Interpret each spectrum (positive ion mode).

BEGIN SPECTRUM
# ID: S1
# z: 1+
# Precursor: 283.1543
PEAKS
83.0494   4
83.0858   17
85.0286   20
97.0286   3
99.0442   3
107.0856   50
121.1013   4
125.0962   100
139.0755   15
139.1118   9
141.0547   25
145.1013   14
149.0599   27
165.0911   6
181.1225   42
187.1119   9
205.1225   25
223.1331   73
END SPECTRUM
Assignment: The ion is C15H23O5+. RT 7.9 min.
Annotated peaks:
  m/z 83.0858 C6H11+
  m/z 85.0286 C4H5O2+
  m/z 107.0856 C8H11+
  m/z 125.0962 C8H13O+
  m/z 139.0755 C8H11O2+
  m/z 139.1118 C9H15O+
  m/z 141.0547 C7H9O3+
  m/z 145.1013 C11H13+
  m/z 149.0599 C9H9O2+
  m/z 165.0911 C10H13O2+
  m/z 181.1225 C11H17O2+
  m/z 187.1119 C13H15O+ (C2H8O4 lost)
  m/z 205.1225 C13H17O2+ (C2H6O3 lost)
  m/z 223.1331 C13H19O3+ (C2H4O2 lost)

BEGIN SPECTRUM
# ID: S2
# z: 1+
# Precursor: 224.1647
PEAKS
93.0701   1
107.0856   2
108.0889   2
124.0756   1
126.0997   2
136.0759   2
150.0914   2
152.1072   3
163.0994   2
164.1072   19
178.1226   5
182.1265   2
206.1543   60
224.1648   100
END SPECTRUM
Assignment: Likely formula C13H21NO2 ([M+H]+, ion C13H22NO2+). RT 7.9 min.
Annotated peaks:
  m/z 152.1072 C9H14NO+ (C4H8O lost)
  m/z 164.1072 C10H14NO+ (C3H8O lost)
  m/z 178.1226 C11H16NO+ (C2H6O lost)
  m/z 206.1543 C13H20NO+ (H2O lost)
  m/z 224.1648 C13H22NO2+ precursor

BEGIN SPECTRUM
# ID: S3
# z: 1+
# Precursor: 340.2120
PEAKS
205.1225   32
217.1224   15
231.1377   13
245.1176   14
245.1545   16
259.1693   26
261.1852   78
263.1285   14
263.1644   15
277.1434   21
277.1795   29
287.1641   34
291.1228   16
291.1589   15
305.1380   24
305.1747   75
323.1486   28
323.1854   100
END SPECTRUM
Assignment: Likely formula C18H26O5 ([M+NH4]+, ion C18H30NO5+). RT 8.0 min.
Annotated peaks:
  m/z 205.1225 C13H17O2+
  m/z 231.1377 C15H19O2+
  m/z 245.1176 C15H17O3+ (C3H13NO2 lost)
  m/z 245.1545 C16H21O2+ (C2H9NO3 lost)
  m/z 259.1693 C17H23O2+ (CH7NO3 lost)
  m/z 261.1852 C17H25O2+ (CH5NO3 lost)
  m/z 263.1285 C15H19O4+ (C3H11NO lost)
  m/z 263.1644 C16H23O3+ (C2H7NO2 lost)
  m/z 277.1434 C16H21O4+ (C2H9NO lost)
  m/z 277.1795 C17H25O3+ (CH5NO2 lost)
  m/z 287.1641 C18H23O3+ (2 H2O + NH3 lost)
  m/z 291.1589 C17H23O4+ (CH7NO lost)
  m/z 305.1747 C18H25O4+ (H2O + NH3 lost)
  m/z 323.1854 C18H27O5+ (NH3 lost)

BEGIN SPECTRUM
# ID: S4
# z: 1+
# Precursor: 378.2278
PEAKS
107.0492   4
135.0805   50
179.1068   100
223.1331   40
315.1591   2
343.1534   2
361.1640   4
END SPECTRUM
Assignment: The ion is C21H32NO5+. Class: Benzene and substituted derivatives. RT 8.0 min.
Annotated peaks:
  m/z 135.0805 C9H11O+
  m/z 179.1068 C11H15O2+
  m/z 223.1331 C13H19O3+

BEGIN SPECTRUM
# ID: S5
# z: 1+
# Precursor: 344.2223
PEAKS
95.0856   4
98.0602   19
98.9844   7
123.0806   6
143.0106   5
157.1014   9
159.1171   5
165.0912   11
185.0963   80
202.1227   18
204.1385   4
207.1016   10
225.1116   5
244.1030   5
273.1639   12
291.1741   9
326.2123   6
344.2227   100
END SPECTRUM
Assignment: The ion is C21H30NO3+. RT 8.1 min.
Annotated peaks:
  m/z 95.0856 C7H11+
  m/z 98.0602 C5H8NO+
  m/z 123.0806 C8H11O+
  m/z 157.1014 C12H13+
  m/z 159.1171 C12H15+
  m/z 165.0912 C10H13O2+
  m/z 185.0963 C13H13O+
  m/z 202.1227 C13H16NO+
  m/z 204.1385 C13H18NO+
  m/z 207.1016 C12H15O3+
  m/z 273.1639 C21H21+ (H9NO3 lost)
  m/z 291.1741 C21H23O+ (2 H2O + NH3 lost)
  m/z 326.2123 C21H28NO2+ (H2O lost)
  m/z 344.2227 C21H30NO3+ precursor

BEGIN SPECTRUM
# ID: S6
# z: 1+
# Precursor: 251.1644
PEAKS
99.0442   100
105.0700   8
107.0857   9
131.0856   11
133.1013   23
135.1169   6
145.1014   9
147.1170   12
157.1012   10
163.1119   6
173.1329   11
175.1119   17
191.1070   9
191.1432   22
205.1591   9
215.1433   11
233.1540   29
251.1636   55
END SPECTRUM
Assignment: Likely formula C15H22O3 ([M+H]+, ion C15H23O3+). RT 8.1 min.
Annotated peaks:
  m/z 99.0442 C5H7O2+
  m/z 105.0700 C8H9+
  m/z 107.0857 C8H11+
  m/z 131.0856 C10H11+
  m/z 133.1013 C10H13+
  m/z 135.1169 C10H15+
  m/z 145.1014 C11H13+
  m/z 147.1170 C11H15+
  m/z 157.1012 C12H13+ (C3H10O3 lost)
  m/z 163.1119 C11H15O+ (C4H8O2 lost)
  m/z 173.1329 C13H17+ (C2H6O3 lost)
  m/z 175.1119 C12H15O+ (C3H8O2 lost)
  m/z 191.1070 C12H15O2+ (C3H8O lost)
  m/z 191.1432 C13H19O+ (C2H4O2 lost)
  m/z 205.1591 C14H21O+ (CH2O2 lost)
  m/z 215.1433 C15H19O+ (2 H2O lost)
  m/z 233.1540 C15H21O2+ (H2O lost)
  m/z 251.1636 C15H23O3+ precursor

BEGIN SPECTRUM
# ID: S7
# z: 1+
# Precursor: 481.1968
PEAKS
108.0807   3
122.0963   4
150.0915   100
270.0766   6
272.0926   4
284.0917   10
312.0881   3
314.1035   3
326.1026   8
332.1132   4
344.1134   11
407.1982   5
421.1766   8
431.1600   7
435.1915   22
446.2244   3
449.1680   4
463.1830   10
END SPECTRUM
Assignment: Likely formula C26H28N2O7 ([M+H]+, ion C26H29N2O7+). RT 8.1 min.
Annotated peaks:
  m/z 122.0963 C8H12N+
  m/z 150.0915 C9H12NO+
  m/z 270.0766 C15H12NO4+
  m/z 272.0926 C15H14NO4+
  m/z 284.0917 C16H14NO4+
  m/z 326.1026 C18H16NO5+
  m/z 332.1132 C17H18NO6+
  m/z 344.1134 C18H18NO6+
  m/z 407.1982 C24H27N2O4+ (C2H2O3 lost)
  m/z 421.1766 C24H25N2O5+ (C2H4O2 lost)
  m/z 431.1600 C25H23N2O5+ (CH6O2 lost)
  m/z 435.1915 C25H27N2O5+ (CH2O2 lost)

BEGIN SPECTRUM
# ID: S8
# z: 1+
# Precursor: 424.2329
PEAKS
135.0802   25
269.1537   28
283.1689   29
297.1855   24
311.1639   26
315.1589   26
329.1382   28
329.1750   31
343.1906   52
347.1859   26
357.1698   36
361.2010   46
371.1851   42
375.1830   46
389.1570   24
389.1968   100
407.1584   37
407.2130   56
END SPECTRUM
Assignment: Likely formula C22H30O7 ([M+NH4]+, ion C22H34NO7+). RT 8.1 min.
Annotated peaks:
  m/z 135.0802 C9H11O+
  m/z 283.1689 C19H23O2+
  m/z 297.1855 C20H25O2+
  m/z 311.1639 C20H23O3+
  m/z 315.1589 C19H23O4+
  m/z 329.1382 C19H21O5+ (C3H13NO2 lost)
  m/z 329.1750 C20H25O4+ (C2H9NO3 lost)
  m/z 343.1906 C21H27O4+ (CH7NO3 lost)
  m/z 347.1859 C20H27O5+ (C2H7NO2 lost)
  m/z 357.1698 C21H25O5+ (CH9NO2 lost)
  m/z 361.2010 C21H29O5+ (CH5NO2 lost)
  m/z 371.1851 C22H27O5+ (2 H2O + NH3 lost)
  m/z 389.1968 C22H29O6+ (H2O + NH3 lost)

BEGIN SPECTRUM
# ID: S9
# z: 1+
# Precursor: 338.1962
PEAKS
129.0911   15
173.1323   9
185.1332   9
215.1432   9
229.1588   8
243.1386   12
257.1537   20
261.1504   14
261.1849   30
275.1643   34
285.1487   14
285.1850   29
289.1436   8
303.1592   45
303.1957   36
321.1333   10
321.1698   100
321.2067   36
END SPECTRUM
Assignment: Likely formula C18H24O5 ([M+NH4]+, ion C18H28NO5+). RT 8.1 min.
Annotated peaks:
  m/z 129.0911 C7H13O2+
  m/z 173.1323 C13H17+
  m/z 185.1332 C14H17+
  m/z 215.1432 C15H19O+
  m/z 229.1588 C16H21O+
  m/z 243.1386 C16H19O2+ (C2H9NO3 lost)
  m/z 257.1537 C17H21O2+ (CH7NO3 lost)
  m/z 261.1849 C17H25O2+ (CH3NO3 lost)
  m/z 275.1643 C17H23O3+ (CH5NO2 lost)
  m/z 285.1487 C18H21O3+ (2 H2O + NH3 lost)
  m/z 289.1436 C17H21O4+ (CH7NO lost)
  m/z 303.1592 C18H23O4+ (H2O + NH3 lost)
  m/z 321.1698 C18H25O5+ (NH3 lost)

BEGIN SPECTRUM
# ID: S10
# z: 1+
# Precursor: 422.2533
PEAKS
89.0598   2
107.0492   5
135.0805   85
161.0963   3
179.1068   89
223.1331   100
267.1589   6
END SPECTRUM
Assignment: Likely formula C23H32O6 ([M+NH4]+, ion C23H36NO6+). Class: Benzene and substituted derivatives. RT 8.1 min.
Chance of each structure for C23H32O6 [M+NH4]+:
  CC(C)(c1ccc(OCCOCCO)cc1)c1ccc(OCCOCCO)cc1: 0.18
  CC(C)(c1ccc(OCCO)cc1)c1ccc(OCCOCCOCCO)cc1 (in silico): 0.18
  other: 0.64
Annotated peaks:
  m/z 107.0492 C7H7O+
  m/z 135.0805 C9H11O+
  m/z 179.1068 C11H15O2+
  m/z 223.1331 C13H19O3+
  m/z 267.1589 C15H23O4+

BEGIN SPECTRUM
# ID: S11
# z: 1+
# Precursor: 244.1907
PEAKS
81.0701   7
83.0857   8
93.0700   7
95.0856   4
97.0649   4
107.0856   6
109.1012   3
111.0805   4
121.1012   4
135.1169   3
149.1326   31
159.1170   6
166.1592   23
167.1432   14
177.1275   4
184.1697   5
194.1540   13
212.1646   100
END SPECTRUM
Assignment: Likely formula C13H25NO3 ([M+H]+, ion C13H26NO3+). RT 8.1 min.
Annotated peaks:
  m/z 81.0701 C6H9+
  m/z 83.0857 C6H11+
  m/z 93.0700 C7H9+
  m/z 107.0856 C8H11+
  m/z 121.1012 C9H13+
  m/z 149.1326 C11H17+ (C2H9NO3 lost)
  m/z 159.1170 C12H15+ (CH11NO3 lost)
  m/z 166.1592 C11H20N+ (C2H6O3 lost)
  m/z 167.1432 C11H19O+ (C2H7NO2 lost)
  m/z 177.1275 C12H17O+ (CH9NO2 lost)
  m/z 184.1697 C11H22NO+ (C2H4O2 lost)
  m/z 194.1540 C12H20NO+ (CH6O2 lost)
  m/z 212.1646 C12H22NO2+ (CH4O lost)

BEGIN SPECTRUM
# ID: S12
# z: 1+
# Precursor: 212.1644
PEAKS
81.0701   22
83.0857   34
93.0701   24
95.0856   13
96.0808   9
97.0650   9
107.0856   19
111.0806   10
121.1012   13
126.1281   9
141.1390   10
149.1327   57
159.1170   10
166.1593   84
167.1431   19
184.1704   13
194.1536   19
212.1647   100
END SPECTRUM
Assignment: The ion is C12H22NO2+. RT 8.2 min.
Annotated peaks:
  m/z 81.0701 C6H9+
  m/z 83.0857 C6H11+
  m/z 93.0701 C7H9+
  m/z 95.0856 C7H11+
  m/z 96.0808 C6H10N+
  m/z 97.0650 C6H9O+
  m/z 107.0856 C8H11+
  m/z 111.0806 C7H11O+
  m/z 121.1012 C9H13+ (C3H9NO2 lost)
  m/z 126.1281 C8H16N+ (C4H6O2 lost)
  m/z 149.1327 C11H17+ (CH5NO2 lost)
  m/z 159.1170 C12H15+ (2 H2O + NH3 lost)
  m/z 166.1593 C11H20N+ (CH2O2 lost)
  m/z 167.1431 C11H19O+ (CH3NO lost)
  m/z 184.1704 C11H22NO+ (CO lost)
  m/z 194.1536 C12H20NO+ (H2O lost)
  m/z 212.1647 C12H22NO2+ precursor

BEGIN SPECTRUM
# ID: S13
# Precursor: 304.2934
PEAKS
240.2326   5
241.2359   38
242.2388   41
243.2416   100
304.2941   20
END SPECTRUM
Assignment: Unassigned. RT 8.2 min.

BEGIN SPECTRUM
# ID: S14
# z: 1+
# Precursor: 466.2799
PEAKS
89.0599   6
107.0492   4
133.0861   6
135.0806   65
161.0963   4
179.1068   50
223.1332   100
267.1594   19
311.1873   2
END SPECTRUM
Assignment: The ion is C25H40NO7+. Class: Benzene and substituted derivatives. RT 8.2 min.
Annotated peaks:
  m/z 135.0806 C9H11O+
  m/z 161.0963 C11H13O+
  m/z 179.1068 C11H15O2+
  m/z 223.1332 C13H19O3+
  m/z 267.1594 C15H23O4+

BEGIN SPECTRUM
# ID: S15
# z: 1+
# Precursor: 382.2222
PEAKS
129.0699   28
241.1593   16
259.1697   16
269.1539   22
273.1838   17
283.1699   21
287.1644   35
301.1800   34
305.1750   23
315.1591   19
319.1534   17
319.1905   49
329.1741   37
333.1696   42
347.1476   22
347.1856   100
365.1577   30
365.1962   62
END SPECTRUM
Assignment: Likely formula C20H28O6 ([M+NH4]+, ion C20H32NO6+). RT 8.2 min.
Annotated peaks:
  m/z 129.0699 C10H9+
  m/z 241.1593 C17H21O+
  m/z 259.1697 C17H23O2+
  m/z 269.1539 C18H21O2+
  m/z 283.1699 C19H23O2+ (CH9NO4 lost)
  m/z 287.1644 C18H23O3+ (C2H9NO3 lost)
  m/z 301.1800 C19H25O3+ (CH7NO3 lost)
  m/z 305.1750 C18H25O4+ (C2H7NO2 lost)
  m/z 315.1591 C19H23O4+ (CH9NO2 lost)
  m/z 319.1534 C18H23O5+ (C2H9NO lost)
  m/z 319.1905 C19H27O4+ (CH5NO2 lost)
  m/z 329.1741 C20H25O4+ (2 H2O + NH3 lost)
  m/z 333.1696 C19H25O5+ (CH7NO lost)
  m/z 347.1856 C20H27O5+ (H2O + NH3 lost)
  m/z 365.1962 C20H29O6+ (NH3 lost)

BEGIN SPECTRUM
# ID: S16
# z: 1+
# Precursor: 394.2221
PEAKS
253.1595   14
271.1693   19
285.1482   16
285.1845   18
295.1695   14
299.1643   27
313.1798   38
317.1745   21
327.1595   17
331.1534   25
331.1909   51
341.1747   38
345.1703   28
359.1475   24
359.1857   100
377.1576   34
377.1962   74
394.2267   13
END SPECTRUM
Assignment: Likely formula C21H28O6 ([M+NH4]+, ion C21H32NO6+). RT 8.2 min.
Annotated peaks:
  m/z 253.1595 C18H21O+
  m/z 271.1693 C18H23O2+
  m/z 285.1482 C18H21O3+
  m/z 285.1845 C19H25O2+
  m/z 295.1695 C20H23O2+ (CH9NO4 lost)
  m/z 299.1643 C19H23O3+ (C2H9NO3 lost)
  m/z 313.1798 C20H25O3+ (CH7NO3 lost)
  m/z 317.1745 C19H25O4+ (C2H7NO2 lost)
  m/z 327.1595 C20H23O4+ (CH9NO2 lost)
  m/z 331.1534 C19H23O5+ (C2H9NO lost)
  m/z 331.1909 C20H27O4+ (CH5NO2 lost)
  m/z 341.1747 C21H25O4+ (2 H2O + NH3 lost)
  m/z 345.1703 C20H25O5+ (CH7NO lost)
  m/z 359.1857 C21H27O5+ (H2O + NH3 lost)
  m/z 377.1962 C21H29O6+ (NH3 lost)
  m/z 394.2267 C21H32NO6+ precursor

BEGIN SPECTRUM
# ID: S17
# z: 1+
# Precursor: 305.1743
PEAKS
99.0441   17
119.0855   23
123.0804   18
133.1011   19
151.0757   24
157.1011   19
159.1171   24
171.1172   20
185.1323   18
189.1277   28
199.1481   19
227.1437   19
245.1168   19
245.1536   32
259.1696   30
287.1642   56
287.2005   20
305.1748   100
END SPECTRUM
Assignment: The ion is C18H25O4+. RT 8.2 min.
Annotated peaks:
  m/z 99.0441 C5H7O2+
  m/z 119.0855 C9H11+
  m/z 123.0804 C8H11O+
  m/z 133.1011 C10H13+
  m/z 151.0757 C9H11O2+
  m/z 157.1011 C12H13+
  m/z 159.1171 C12H15+
  m/z 171.1172 C13H15+
  m/z 185.1323 C14H17+
  m/z 189.1277 C13H17O+
  m/z 199.1481 C15H19+
  m/z 227.1437 C16H19O+ (C2H6O3 lost)
  m/z 245.1168 C15H17O3+ (C3H8O lost)
  m/z 245.1536 C16H21O2+ (C2H4O2 lost)
  m/z 259.1696 C17H23O2+ (CH2O2 lost)
  m/z 287.1642 C18H23O3+ (H2O lost)
  m/z 305.1748 C18H25O4+ precursor

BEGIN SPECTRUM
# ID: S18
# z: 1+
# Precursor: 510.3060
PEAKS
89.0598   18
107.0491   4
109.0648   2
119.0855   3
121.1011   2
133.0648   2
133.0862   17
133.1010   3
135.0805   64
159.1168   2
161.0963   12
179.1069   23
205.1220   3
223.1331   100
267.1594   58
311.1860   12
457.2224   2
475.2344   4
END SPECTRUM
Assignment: Likely formula C27H40O8 ([M+NH4]+, ion C27H44NO8+). Class: Benzene and substituted derivatives. RT 8.3 min.
Chance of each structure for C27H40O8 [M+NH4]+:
  CC(C)(c1ccc(OCCOCCOCCO)cc1)c1ccc(OCCOCCOCCO)cc1: 0.25
  CC(C)(c1ccc(OCCOCCO)cc1)c1ccc(OCCOCCOCCOCCO)cc1 (in silico): 0.08
  CCC(c1ccc(OCCOCCOCCO)cc1)c1ccc(OCCOCCOCCO)cc1: 0.04
  other: 0.63
Annotated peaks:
  m/z 135.0805 C9H11O+
  m/z 161.0963 C11H13O+
  m/z 179.1069 C11H15O2+
  m/z 223.1331 C13H19O3+
  m/z 267.1594 C15H23O4+
  m/z 311.1860 C17H27O5+

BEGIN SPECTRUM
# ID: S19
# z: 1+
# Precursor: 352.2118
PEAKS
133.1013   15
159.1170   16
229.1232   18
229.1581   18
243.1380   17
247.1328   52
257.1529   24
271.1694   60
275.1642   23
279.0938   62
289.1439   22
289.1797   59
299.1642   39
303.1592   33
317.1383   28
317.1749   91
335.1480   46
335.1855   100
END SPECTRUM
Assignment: Likely formula C19H26O5 ([M+NH4]+, ion C19H30NO5+). RT 8.3 min.
Annotated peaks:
  m/z 133.1013 C10H13+
  m/z 159.1170 C12H15+
  m/z 229.1581 C16H21O+
  m/z 243.1380 C16H19O2+
  m/z 247.1328 C15H19O3+
  m/z 271.1694 C18H23O2+ (CH7NO3 lost)
  m/z 275.1642 C17H23O3+ (C2H7NO2 lost)
  m/z 289.1439 C17H21O4+ (C2H9NO lost)
  m/z 289.1797 C18H25O3+ (CH5NO2 lost)
  m/z 299.1642 C19H23O3+ (2 H2O + NH3 lost)
  m/z 303.1592 C18H23O4+ (CH7NO lost)
  m/z 317.1749 C19H25O4+ (H2O + NH3 lost)
  m/z 335.1855 C19H27O5+ (NH3 lost)

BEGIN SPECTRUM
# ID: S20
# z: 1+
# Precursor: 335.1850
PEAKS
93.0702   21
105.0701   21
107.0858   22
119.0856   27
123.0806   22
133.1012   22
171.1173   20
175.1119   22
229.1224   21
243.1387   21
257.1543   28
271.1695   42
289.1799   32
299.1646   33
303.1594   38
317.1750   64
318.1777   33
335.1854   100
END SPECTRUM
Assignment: The ion is C19H27O5+. RT 8.3 min.
Annotated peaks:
  m/z 93.0702 C7H9+
  m/z 105.0701 C8H9+
  m/z 107.0858 C8H11+
  m/z 119.0856 C9H11+
  m/z 123.0806 C8H11O+
  m/z 133.1012 C10H13+
  m/z 171.1173 C13H15+
  m/z 175.1119 C12H15O+
  m/z 229.1224 C15H17O2+
  m/z 243.1387 C16H19O2+ (C3H8O3 lost)
  m/z 257.1543 C17H21O2+ (C2H6O3 lost)
  m/z 271.1695 C18H23O2+ (CH2O2 + H2O lost)
  m/z 289.1799 C18H25O3+ (CH2O2 lost)
  m/z 299.1646 C19H23O3+ (2 H2O lost)
  m/z 303.1594 C18H23O4+ (CH4O lost)
  m/z 317.1750 C19H25O4+ (H2O lost)
  m/z 335.1854 C19H27O5+ precursor

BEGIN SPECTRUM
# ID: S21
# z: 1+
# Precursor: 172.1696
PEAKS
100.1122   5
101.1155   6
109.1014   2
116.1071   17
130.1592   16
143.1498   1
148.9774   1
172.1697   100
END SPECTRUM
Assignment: Likely formula C10H21NO ([M+H]+, ion C10H22NO+). RT 8.3 min.
Chance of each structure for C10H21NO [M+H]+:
  N,N-Dibutylacetamide, CCCCN(CCCC)C(C)=O: 0.12
  other: 0.88
Annotated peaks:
  m/z 100.1122 C6H14N+ (C4H8O lost)
  m/z 109.1014 C8H13+ (C2H9NO lost)
  m/z 116.1071 C6H14NO+ (C4H8 lost)
  m/z 130.1592 C8H20N+ (C2H2O lost)
  m/z 172.1697 C10H22NO+ precursor

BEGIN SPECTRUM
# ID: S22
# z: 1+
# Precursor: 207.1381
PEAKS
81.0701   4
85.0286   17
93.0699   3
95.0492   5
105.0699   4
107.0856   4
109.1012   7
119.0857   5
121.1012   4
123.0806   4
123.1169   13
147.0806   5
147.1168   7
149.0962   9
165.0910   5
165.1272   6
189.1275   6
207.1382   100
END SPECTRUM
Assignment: The ion is C13H19O2+. RT 8.3 min.
Annotated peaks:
  m/z 81.0701 C6H9+
  m/z 85.0286 C4H5O2+
  m/z 93.0699 C7H9+
  m/z 95.0492 C6H7O+
  m/z 105.0699 C8H9+
  m/z 107.0856 C8H11+
  m/z 109.1012 C8H13+ (C5H6O2 lost)
  m/z 119.0857 C9H11+ (C4H8O2 lost)
  m/z 121.1012 C9H13+ (C4H6O2 lost)
  m/z 123.0806 C8H11O+ (C5H8O lost)
  m/z 123.1169 C9H15+ (C4H4O2 lost)
  m/z 147.0806 C10H11O+ (C3H8O lost)
  m/z 147.1168 C11H15+ (C2H4O2 lost)
  m/z 149.0962 C10H13O+ (C3H6O lost)
  m/z 165.0910 C10H13O2+ (C3H6 lost)
  m/z 165.1272 C11H17O+ (C2H2O lost)
  m/z 189.1275 C13H17O+ (H2O lost)
  m/z 207.1382 C13H19O2+ precursor

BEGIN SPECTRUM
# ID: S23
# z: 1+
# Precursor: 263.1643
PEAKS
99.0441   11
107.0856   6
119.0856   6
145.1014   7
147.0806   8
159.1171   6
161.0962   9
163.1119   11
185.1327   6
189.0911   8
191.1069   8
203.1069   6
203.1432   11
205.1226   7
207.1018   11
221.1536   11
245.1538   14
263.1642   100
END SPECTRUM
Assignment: The ion is C16H23O3+. RT 8.3 min.
Annotated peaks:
  m/z 99.0441 C5H7O2+
  m/z 107.0856 C8H11+
  m/z 119.0856 C9H11+
  m/z 145.1014 C11H13+
  m/z 147.0806 C10H11O+
  m/z 159.1171 C12H15+
  m/z 161.0962 C11H13O+
  m/z 163.1119 C11H15O+
  m/z 185.1327 C14H17+ (C2H6O3 lost)
  m/z 189.0911 C12H13O2+ (C4H10O lost)
  m/z 191.1069 C12H15O2+ (C4H8O lost)
  m/z 203.1069 C13H15O2+ (C3H8O lost)
  m/z 203.1432 C14H19O+ (C2H4O2 lost)
  m/z 205.1226 C13H17O2+ (C3H6O lost)
  m/z 207.1018 C12H15O3+ (C4H8 lost)
  m/z 221.1536 C14H21O2+ (C2H2O lost)
  m/z 245.1538 C16H21O2+ (H2O lost)
  m/z 263.1642 C16H23O3+ precursor

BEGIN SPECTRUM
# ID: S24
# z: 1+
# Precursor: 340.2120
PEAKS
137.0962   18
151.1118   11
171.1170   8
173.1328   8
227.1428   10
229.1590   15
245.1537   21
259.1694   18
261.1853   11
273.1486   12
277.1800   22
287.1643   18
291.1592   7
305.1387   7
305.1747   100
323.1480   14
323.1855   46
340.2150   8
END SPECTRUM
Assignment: Likely formula C18H26O5 ([M+NH4]+, ion C18H30NO5+). RT 8.3 min.
Annotated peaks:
  m/z 137.0962 C9H13O+
  m/z 151.1118 C10H15O+
  m/z 171.1170 C13H15+
  m/z 173.1328 C13H17+
  m/z 227.1428 C16H19O+
  m/z 229.1590 C16H21O+
  m/z 245.1537 C16H21O2+ (C2H9NO3 lost)
  m/z 259.1694 C17H23O2+ (CH7NO3 lost)
  m/z 261.1853 C17H25O2+ (CH5NO3 lost)
  m/z 273.1486 C17H21O3+ (CH9NO2 lost)
  m/z 277.1800 C17H25O3+ (CH5NO2 lost)
  m/z 287.1643 C18H23O3+ (2 H2O + NH3 lost)
  m/z 291.1592 C17H23O4+ (CH7NO lost)
  m/z 305.1747 C18H25O4+ (H2O + NH3 lost)
  m/z 323.1855 C18H27O5+ (NH3 lost)
  m/z 340.2150 C18H30NO5+ precursor

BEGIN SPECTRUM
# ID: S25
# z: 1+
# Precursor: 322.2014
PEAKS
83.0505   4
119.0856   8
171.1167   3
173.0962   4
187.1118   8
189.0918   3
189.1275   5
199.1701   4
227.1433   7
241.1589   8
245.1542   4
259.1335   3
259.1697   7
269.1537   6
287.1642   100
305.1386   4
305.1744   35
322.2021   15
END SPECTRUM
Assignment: Likely formula C18H24O4 ([M+NH4]+, ion C18H28NO4+). RT 8.4 min.
Chance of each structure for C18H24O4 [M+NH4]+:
  CC1=CC(=O)C(C)(CCC(=O)O)C2C3CC4CC12CC4(C)O3: 0.14
  CC(C=CC1(O)C(C)=C(C2CC2)C(=O)CC1(C)C)=CC(=O)O: 0.13
  C=CCC1=C(C)C(O)(C=CC(C)=CC(=O)O)C(C)(C)CC1=O: 0.06
  CC12CCC34CC3(CC(=O)O)C(=O)CCC4C1(C)CCC2=O: 0.06
  other: 0.61
Annotated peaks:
  m/z 119.0856 C9H11+
  m/z 187.1118 C13H15O+
  m/z 189.1275 C13H17O+
  m/z 227.1433 C16H19O+ (C2H9NO3 lost)
  m/z 241.1589 C17H21O+ (CH7NO3 lost)
  m/z 259.1697 C17H23O2+ (CH5NO2 lost)
  m/z 269.1537 C18H21O2+ (2 H2O + NH3 lost)
  m/z 287.1642 C18H23O3+ (H2O + NH3 lost)
  m/z 305.1744 C18H25O4+ (NH3 lost)
  m/z 322.2021 C18H28NO4+ precursor

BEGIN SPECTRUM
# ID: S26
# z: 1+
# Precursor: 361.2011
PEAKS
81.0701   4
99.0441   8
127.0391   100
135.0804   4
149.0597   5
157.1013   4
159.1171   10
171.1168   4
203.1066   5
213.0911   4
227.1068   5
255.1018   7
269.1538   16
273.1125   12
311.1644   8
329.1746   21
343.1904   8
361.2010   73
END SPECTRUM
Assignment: The ion is C21H29O5+. RT 8.4 min.
Annotated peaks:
  m/z 81.0701 C6H9+
  m/z 99.0441 C5H7O2+
  m/z 127.0391 C6H7O3+
  m/z 149.0597 C9H9O2+
  m/z 159.1171 C12H15+
  m/z 203.1066 C13H15O2+
  m/z 227.1068 C15H15O2+
  m/z 269.1538 C18H21O2+ (C3H8O3 lost)
  m/z 273.1125 C16H17O4+ (C5H12O lost)
  m/z 311.1644 C20H23O3+ (CH6O2 lost)
  m/z 329.1746 C20H25O4+ (CH4O lost)
  m/z 343.1904 C21H27O4+ (H2O lost)
  m/z 361.2010 C21H29O5+ precursor

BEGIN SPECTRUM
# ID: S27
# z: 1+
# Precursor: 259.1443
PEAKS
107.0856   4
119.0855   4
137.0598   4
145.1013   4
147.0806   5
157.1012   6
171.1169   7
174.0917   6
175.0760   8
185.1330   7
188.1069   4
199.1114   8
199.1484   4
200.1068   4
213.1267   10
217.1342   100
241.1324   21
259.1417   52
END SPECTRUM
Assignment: Unassigned. RT 8.4 min.

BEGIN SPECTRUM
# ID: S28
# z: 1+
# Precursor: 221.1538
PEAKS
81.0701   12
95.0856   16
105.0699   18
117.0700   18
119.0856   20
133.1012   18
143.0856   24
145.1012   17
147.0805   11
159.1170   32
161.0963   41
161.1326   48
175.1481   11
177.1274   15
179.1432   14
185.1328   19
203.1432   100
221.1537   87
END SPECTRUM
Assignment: The ion is C14H21O2+. RT 8.4 min.
Annotated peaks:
  m/z 81.0701 C6H9+
  m/z 95.0856 C7H11+
  m/z 105.0699 C8H9+
  m/z 117.0700 C9H9+
  m/z 119.0856 C9H11+
  m/z 133.1012 C10H13+ (C4H8O2 lost)
  m/z 143.0856 C11H11+ (C3H10O2 lost)
  m/z 145.1012 C11H13+ (C3H8O2 lost)
  m/z 147.0805 C10H11O+ (C4H10O lost)
  m/z 159.1170 C12H15+ (C2H6O2 lost)
  m/z 161.0963 C11H13O+ (C3H8O lost)
  m/z 161.1326 C12H17+ (C2H4O2 lost)
  m/z 175.1481 C13H19+ (CH2O2 lost)
  m/z 177.1274 C12H17O+ (C2H4O lost)
  m/z 179.1432 C12H19O+ (C2H2O lost)
  m/z 185.1328 C14H17+ (2 H2O lost)
  m/z 203.1432 C14H19O+ (H2O lost)
  m/z 221.1537 C14H21O2+ precursor

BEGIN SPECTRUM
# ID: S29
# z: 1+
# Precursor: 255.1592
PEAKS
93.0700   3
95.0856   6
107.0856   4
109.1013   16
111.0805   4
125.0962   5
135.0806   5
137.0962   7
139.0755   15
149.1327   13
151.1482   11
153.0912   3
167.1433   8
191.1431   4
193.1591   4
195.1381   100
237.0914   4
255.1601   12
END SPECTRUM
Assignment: The ion is C14H23O4+. RT 8.4 min.
Annotated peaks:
  m/z 95.0856 C7H11+
  m/z 107.0856 C8H11+
  m/z 109.1013 C8H13+
  m/z 125.0962 C8H13O+
  m/z 135.0806 C9H11O+
  m/z 137.0962 C9H13O+
  m/z 139.0755 C8H11O2+
  m/z 149.1327 C11H17+
  m/z 151.1482 C11H19+
  m/z 167.1433 C11H19O+ (C3H4O3 lost)
  m/z 191.1431 C13H19O+ (CH2O2 + H2O lost)
  m/z 195.1381 C12H19O2+ (C2H4O2 lost)
  m/z 255.1601 C14H23O4+ precursor

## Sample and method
Source given for the study: Ocean Environmental Samples
MS platform: Q Exactive
Method: Q Exactive
Title: 220420 EcoHABMBARI0421 EnvMetabOrbi
